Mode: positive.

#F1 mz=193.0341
strong (>30%): 129.0179 [C5H5O4+ loss of CH2O2 + H2O] 139.0022 111.0074 [C5H3O3+ loss of CH6O4] 176.0701
medium (5-30%): 68.9971 [C3HO2+] 162.0546 157.0127 [C6H5O5+ loss of 2 H2O] 174.0741
weak (<5%): 130.0215 140.0058 163.0586 147.0283 [C5H7O5+ loss of CH2O2] 146.0448 87.0075 [C3H3O3+] 146.0583 158.0598 161.0596 109.8847 59.0492 112.0107
Annotation?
[M+H]+, C6H8O7, C(C(=O)O)C(O)(CC(=O)O)C(=O)O, Citric acid [level 2]. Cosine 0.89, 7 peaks. It comes off at 1.8 min.

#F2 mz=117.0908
strong (>30%): 59.0493 [C3H7O+ loss of C3H6O] 75.0260
medium (5-30%): 89.0595 [C4H9O2+ loss of C2H4] 72.0808 70.0650
weak (<5%): 93.0364 88.0754 60.0525 99.0436 71.0490 57.0335 100.0755 81.0697 117.0908 [C6H13O2+ precursor] 76.0253 77.0051 89.0416 76.0293 98.0598 92.0524
Best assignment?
Composition C6H13O2+; not identified further. It comes off at 1.9 min.

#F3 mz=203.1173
strong (>30%): 186.0909 [C12H12NO+ loss of NH3] 174.0910 [C11H12NO+ loss of CH3N]
medium (5-30%): 160.0753 [C10H10NO+ loss of C2H5N] 187.0943 203.1173 [C12H15N2O+ precursor]
weak (<5%): 175.0945 171.0675
What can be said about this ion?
Composition C12H15N2O+; not identified further. It comes off at 1.6 min.

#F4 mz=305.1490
strong (>30%): 160.0754 [C10H10NO+] 130.0860 [C6H12NO2+] 287.1381 [C16H19N2O3+ loss of H2O] 226.0857 [C14H12NO2+ loss of C2H9NO2]
medium (5-30%): 230.1175 [C14H16NO2+ loss of C2H5NO2] 201.1018 [C12H13N2O+] 215.0812 [C12H11N2O2+ loss of C4H10O2] 286.1257 229.0968 [C13H13N2O2+ loss of C3H8O2] 242.1171 [C15H16NO2+ loss of CH5NO2] 217.0967 [C12H13N2O2+ loss of C4H8O2] 84.0807 [C5H10N+] 305.1465 [C16H21N2O4+ precursor] 186.0550 [C11H8NO2+] 269.1281 [C16H17N2O2+ loss of 2 H2O] 187.0862 [C11H11N2O+] 287.1029 172.0751 [C11H10NO+] 69.0699 [C5H9+] 111.1166 [C8H15+] 288.1164
weak (<5%): 241.1323 [C15H17N2O+ loss of CH2O2 + H2O] 258.1118 [C15H16NO3+ loss of CH5NO] 216.0868 184.0756 227.0894 202.0860 261.0870
Identity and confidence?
Ion C16H21N2O4+, likely [M+H]+ of C16H20N2O4; structure open. It comes off at 1.8 min.

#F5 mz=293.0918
strong (>30%): 293.0912 [C17H13N2O3+ precursor] 265.0966 [C16H13N2O2+ loss of CO] 276.0641 [C17H10NO3+ loss of NH3] 275.0806 [C17H11N2O2+ loss of H2O] 248.0699 [C16H10NO2+ loss of CH3NO]
medium (5-30%): 250.0859 [C16H12NO2+ loss of HNCO] 222.0911 [C15H12NO+ loss of C2HNO2] 157.0490 264.0890 [C16H12N2O2+•] 220.0759 [C15H10NO+ loss of C2H3NO2] 247.0865 [C16H11N2O+ loss of CH2O2] 249.0777 [C16H11NO2+•] 277.0681 232.0757 [C16H10NO+ loss of CH3NO2]
weak (<5%): 266.0995 251.0886 115.0387 [C5H7O3+] 237.1013 144.0798 160.0745 233.0829 102.0544 126.0546 130.0486 129.0177 148.0599 77.1028 132.9579
What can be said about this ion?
Composition C17H13N2O3+; not identified further. It comes off at 2.1 min.

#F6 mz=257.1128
strong (>30%): 67.0542 [C5H7+] 84.0443 [C4H6NO+] 111.0439 [C6H7O2+] 130.0498 [C5H8NO3+] 83.0490 [C5H7O+]
medium (5-30%): 161.0789 82.0650 [C5H8N+] 93.0334 [C6H5O+] 176.0703 [C10H10NO2+ loss of CH7NO3] 65.0386 [C5H5+] 160.0756 [C10H10NO+ loss of CH7NO4] 128.0703 [C6H10NO2+] 240.0863 [C11H14NO5+ loss of NH3] 194.0810 [C10H12NO3+ loss of CH5NO2]
weak (<5%): 137.0596 150.0912 68.0574 110.0599 112.0472 162.0818 148.0756 147.0435 85.0477
Which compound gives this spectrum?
Ion C11H17N2O5+, likely [M+H]+ of C11H16N2O5; structure open. It comes off at 1.9 min.

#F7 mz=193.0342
strong (>30%): 139.0023 129.0180 [C5H5O4+ loss of CH2O2 + H2O] 111.0075 [C5H3O3+ loss of CH6O4] 176.0704
medium (5-30%): 68.9970 [C3HO2+] 133.9291 157.0128 [C6H5O5+ loss of 2 H2O] 59.0492 174.0548 107.9597 146.0595
weak (<5%): 69.0334 135.1163 148.0754 130.0213 175.1477 162.0544 134.9282 133.1010 112.0110 151.9500 148.0402 107.0854 95.0854 93.0695 140.0059 137.0959 109.0645
Identity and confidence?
Tentative: Citric acid (C6H8O7, [M+H]+), O=C(O)CC(O)(CC(=O)O)C(=O)O, or a close isomer. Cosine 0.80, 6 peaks. It comes off at 2.2 min.

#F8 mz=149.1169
strong (>30%): 73.0647 [C4H9O+ loss of C3H8O2] 59.0494 [C3H7O+ loss of C4H10O2] 131.9297
medium (5-30%): 121.0284 132.0036 90.9031 104.0084 105.0331 130.9663
weak (<5%): 122.0190 113.9401 84.9595 74.0679 89.9397 87.0438 113.9633 131.0492 65.0385 80.9927 93.0332 93.0696 121.1009 96.0331 120.0803 57.0337 121.0649 131.9512 103.9550
Which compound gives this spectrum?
Ion C7H17O3+, likely [M+H]+ of C7H16O3; structure open. It comes off at 2.2 min.

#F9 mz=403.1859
strong (>30%): 160.0756 [C10H10NO+] 167.0701 [C9H11O3+]
medium (5-30%): 177.0545 [C10H9O3+] 338.1385 [C20H20NO4+ loss of CH7NO2] 324.1222 [C19H18NO4+ loss of C2H9NO2] 209.0810 [C11H13O4+] 386.1596 [C21H24NO6+ loss of NH3] 258.1125 [C15H16NO3+] 181.0863 [C10H13O3+] 368.1491 [C21H22NO5+ loss of H2O + NH3] 129.0183 [C5H5O4+] 184.0755 [C12H10NO+]
weak (<5%): 161.0785 350.1407 227.0910 318.1087 186.0906 191.0698 157.0128 326.1415 252.0847 187.0889 277.0036 138.9849 136.9546 208.0987 112.8821 52.9599
What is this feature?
Ion formula probably C21H27N2O6+. It comes off at 2.0 min.

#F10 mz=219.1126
strong (>30%): 172.0753 [C11H10NO+ loss of CH5NO] 202.0859 [C12H12NO2+ loss of NH3] 190.0859 [C11H12NO2+ loss of CH3N] 160.0754 [C10H10NO+ loss of C2H5NO]
medium (5-30%): 172.0965 174.0910 [C11H12NO+ loss of CH3NO] 219.1119 [C12H15N2O2+ precursor] 173.0789 128.0704 [C6H10NO2+ loss of C6H5N] 203.0891
weak (<5%): 173.0998 191.0899 148.0752 184.0753 161.0787 201.1019 173.1764 170.9850 175.0941
Best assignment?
Ion C12H15N2O2+, likely [M+H]+ of C12H14N2O2; structure open. It comes off at 1.5 min.

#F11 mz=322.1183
strong (>30%): 293.0916 [C17H13N2O3+ loss of CH3N]
medium (5-30%): 276.0645 [C17H10NO3+ loss of CH6N2] 294.0951 265.0970 [C16H13N2O2+ loss of C2H3NO] 275.0811 [C17H11N2O2+ loss of CH5NO] 160.0756 [C10H10NO+] 250.0862 [C16H12NO2+ loss of C2H4N2O] 144.0807 [C10H10N+]
weak (<5%): 248.0705 [C16H10NO2+ loss of C2H6N2O] 277.0689 306.1328 202.0860 222.0911 279.0766 201.1019 290.6819
Which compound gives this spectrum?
Ion C18H16N3O3+, likely [M+H]+ of C18H15N3O3; structure open. It comes off at 2.1 min.

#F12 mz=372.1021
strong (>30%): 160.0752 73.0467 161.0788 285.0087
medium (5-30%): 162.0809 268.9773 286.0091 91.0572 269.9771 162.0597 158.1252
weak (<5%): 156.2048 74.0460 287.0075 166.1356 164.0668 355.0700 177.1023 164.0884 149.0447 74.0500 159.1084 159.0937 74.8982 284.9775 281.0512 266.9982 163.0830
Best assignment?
No annotation. It comes off at 1.8 min.

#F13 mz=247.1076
strong (>30%): 218.0809 [C12H12NO3+ loss of CH3N] 230.0808 [C13H12NO3+ loss of NH3]
medium (5-30%): 160.0755 [C10H10NO+ loss of C3H5NO2] 200.0704 [C12H10NO2+ loss of CH5NO] 184.0755 [C12H10NO+ loss of CH5NO2] 229.0970 175.0862 212.0703 [C13H10NO2+ loss of H2O + NH3] 247.1070 [C13H15N2O3+ precursor] 219.0843
weak (<5%): 186.0912 [C12H12NO+ loss of CH3NO2] 231.0841 172.0756 [C11H10NO+ loss of C2H5NO2] 204.0648 [C11H10NO3+ loss of C2H5N] 201.0737 88.0390 161.0790
Annotation?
Level 3: related to the [M+NH4]+ ion of Piperine, O=C(C=CC=Cc1ccc2c(c1)OCO2)N1CCCCC1, with -C4H8 (-56.0626 Da). Ion C13H15N2O3+, neutral C13H11NO3. The formula is firmer than the structure. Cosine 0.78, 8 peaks. It comes off at 2.1 min.

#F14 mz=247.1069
strong (>30%): 218.0807 [C12H12NO3+ loss of CH3N] 186.0546 [C11H8NO2+ loss of C2H7NO] 160.0753 [C10H10NO+ loss of C3H5NO2]
medium (5-30%): 229.0967 [C13H13N2O2+ loss of H2O] 247.1073 [C13H15N2O3+ precursor] 187.0858 [C11H11N2O+ loss of C2H4O2] 219.0841 187.0589
weak (<5%): 230.0808 [C13H12NO3+ loss of NH3] 230.1180 158.0596 200.0705 100.0757 161.0796 217.0973 200.1071 148.0754 172.0749
Which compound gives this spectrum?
Ion C13H15N2O3+, likely [M+H]+ of C13H14N2O3; structure open. It comes off at 1.7 min.
Possible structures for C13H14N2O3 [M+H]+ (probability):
- COC(=O)C1NCCc2c1[nH]c1ccc(O)cc21 48%
- not listed 52%

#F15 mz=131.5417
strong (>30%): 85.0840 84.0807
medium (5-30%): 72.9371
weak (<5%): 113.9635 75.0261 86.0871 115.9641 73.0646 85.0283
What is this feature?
No annotation. It comes off at 2.2 min.

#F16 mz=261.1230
strong (>30%): 244.0963 [C14H14NO3+ loss of NH3] 232.0963 [C13H14NO3+ loss of CH3N]
medium (5-30%): 186.0910 [C12H12NO+ loss of C2H5NO2] 184.0751 [C12H10NO+ loss of C2H7NO2] 160.0752 [C10H10NO+] 261.1223 [C14H17N2O3+ precursor] 245.0994 172.0755 [C11H10NO+ loss of C3H7NO2] 198.0910 [C13H12NO+ loss of CH5NO2] 226.0859 [C14H12NO2+ loss of H2O + NH3] 214.0859 [C13H12NO2+ loss of CH5NO]
weak (<5%): 233.0997 236.8663 247.8231 247.8585 244.0753 236.8336 222.1367 229.9391 245.9445 185.0825 215.8422 218.9564 222.1092 202.0861 218.9279 243.1128 239.1050
Which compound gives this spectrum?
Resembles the [M+NH4]+ spectrum of Piperine (O=C(C=CC=Cc1ccc2c(c1)OCO2)N1CCCCC1, m/z 303.1703); the precursor differs by -C3H6. That gives C14H13NO3 ([M+NH4]+). The scaffold is a hypothesis. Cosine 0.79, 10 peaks. It comes off at 1.8 min.

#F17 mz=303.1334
strong (>30%): 285.1227 [C16H17N2O3+ loss of H2O]
medium (5-30%): 286.1264 303.1332 [C16H19N2O4+ precursor] 267.1126 [C16H15N2O2+ loss of 2 H2O]
weak (<5%): 229.0966 [C13H13N2O2+ loss of C3H6O2] 211.0863 160.0752 111.1168 256.0975 69.0694
Best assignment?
Composition C16H19N2O4+; not identified further. It comes off at 1.9 min.
Possible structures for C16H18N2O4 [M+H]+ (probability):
- Aspergillspin B, OCC(O)C(O)CC(O)c1nccc2c1[nH]c1ccccc12 39%
- not listed 61%

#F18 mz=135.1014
strong (>30%): 73.0646 [C4H9O+ loss of C2H6O2]
medium (5-30%): 89.0595 [C4H9O2+ loss of C2H6O] 74.0680
weak (<5%): 59.0493 118.0318 117.0909 81.0699 75.0260 55.0544 92.0526
Identity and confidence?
Composition C6H15O3+; not identified further. It comes off at 1.8 min.

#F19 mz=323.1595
strong (>30%): 160.0754 [C10H10NO+] 201.1018 [C12H13N2O+] 293.0913
medium (5-30%): 288.1221 [C16H18NO4+ loss of H2O + NH3] 130.0497 [C5H8NO3+] 202.0858 [C12H12NO2+] 294.0948 172.0753 [C11H10NO+] 158.0809 [C7H12NO3+] 276.1223 [C15H18NO4+ loss of CH5NO] 306.1319 [C16H20NO5+ loss of NH3] 161.0788 84.0442 [C4H6NO+] 305.1488 [C16H21N2O4+ loss of H2O]
weak (<5%): 174.0912 [C11H12NO+] 258.1122 [C15H16NO3+ loss of CH7NO2] 276.0623 184.0755 202.1052 214.0860 144.0803 275.0807 146.0809 265.0969 226.0857 250.0861 270.1109 289.1250
Best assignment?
Ion C16H23N2O5+, likely [M+H]+ of C16H22N2O5; structure open. It comes off at 1.9 min.
Possible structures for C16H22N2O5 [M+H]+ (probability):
- CC1OC(NCCc2c[nH]c3ccc(O)cc23)C(O)C(O)C1O (in silico) 7%
- CC1OC(O)C(NCCc2c[nH]c3ccc(O)cc23)C(O)C1O (in silico) 5%
- not listed 88%

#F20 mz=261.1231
strong (>30%): 244.0966 [C14H14NO3+ loss of NH3] 232.0966 [C13H14NO3+ loss of CH3N] 160.0754 [C10H10NO+] 186.0909 [C12H12NO+ loss of C2H5NO2]
medium (5-30%): 130.0858 [C6H12NO2+] 184.0756 [C12H10NO+ loss of C2H7NO2] 131.0891 261.1261 [C14H17N2O3+ precursor] 201.1024 [C12H13N2O+ loss of C2H4O2] 245.1003 219.0542 173.0484 243.0783 174.0907 [C11H12NO+ loss of C3H5NO2] 233.1004 84.0807 [C5H10N+]
weak (<5%): 244.1336 198.0911 172.0755 243.1129 202.0861 214.0863 214.1230 146.0601 171.0335 234.8979 191.0580
Which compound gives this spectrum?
Ion C14H17N2O3+, likely [M+H]+ of C14H16N2O3; structure open. It comes off at 2.0 min.
Possible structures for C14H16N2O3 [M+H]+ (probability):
- O=C(O)CCC1NCCc2c1[nH]c1ccc(O)cc21 (in silico) 15%
- COC(=O)C1(C)NCCc2c1[nH]c1ccc(O)cc21 5%
- not listed 80%

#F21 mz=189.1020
strong (>30%): 160.0754 [C10H10NO+ loss of CH3N] 189.1020 [C11H13N2O+ precursor]
medium (5-30%): 162.0910 [C10H12NO+ loss of HCN] 84.0443 [C4H6NO+] 142.0861 161.0800 114.0548
weak (<5%): 142.0496 172.0964 86.0598 149.0231 170.0803 159.0674 172.0750 154.0860 69.0335 125.0961 129.0179 144.1018 130.0496 84.9594 97.1009 144.0651 102.0366 111.0076 146.0600
What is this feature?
Ion C11H13N2O+, likely [M+H]+ of C11H12N2O; structure open. It comes off at 1.9 min.
Possible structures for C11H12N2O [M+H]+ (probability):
- 5-Hydroxytryptoline, Oc1ccc2[nH]c3c(c2c1)CCNC3 10%
- 7-methoxy-1,2,3,4-tetrahydropyrrolo[3,4-b]indole, COc1ccc2[nH]c3c(c2c1)CNC3 5%
- not listed 85%

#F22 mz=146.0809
strong (>30%): 146.0808 [C6H12NO3+ precursor] 100.0755 [C5H10NO+ loss of CH2O2]
medium (5-30%): 129.0180 68.9970 [C3HO2+ loss of C3H11NO] 84.0806 [C5H10N+ loss of CH2O3] 111.0075 86.0599 [C4H8NO+ loss of C2H4O2] 82.0649 [C5H8N+ loss of CH2O2 + H2O] 87.0075 [C3H3O3+ loss of C3H9N] 128.0704 [C6H10NO2+ loss of H2O]
weak (<5%): 99.0438 [C5H7O2+ loss of CH5NO] 85.0283 [C4H5O2+ loss of C2H7NO] 101.0786 61.0286 130.0496 99.0995 83.0488 84.0441 103.0387
What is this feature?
Ion C6H12NO3+, likely [M+H]+ of C6H11NO3; structure open. It comes off at 1.8 min.

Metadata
The study covers: Aspergillaceae sp., Meruliaceae sp.
Acquired on: Q Exactive Plus
Material: unwetted wood shavings
Extract: 50/50 methanol/water
Project: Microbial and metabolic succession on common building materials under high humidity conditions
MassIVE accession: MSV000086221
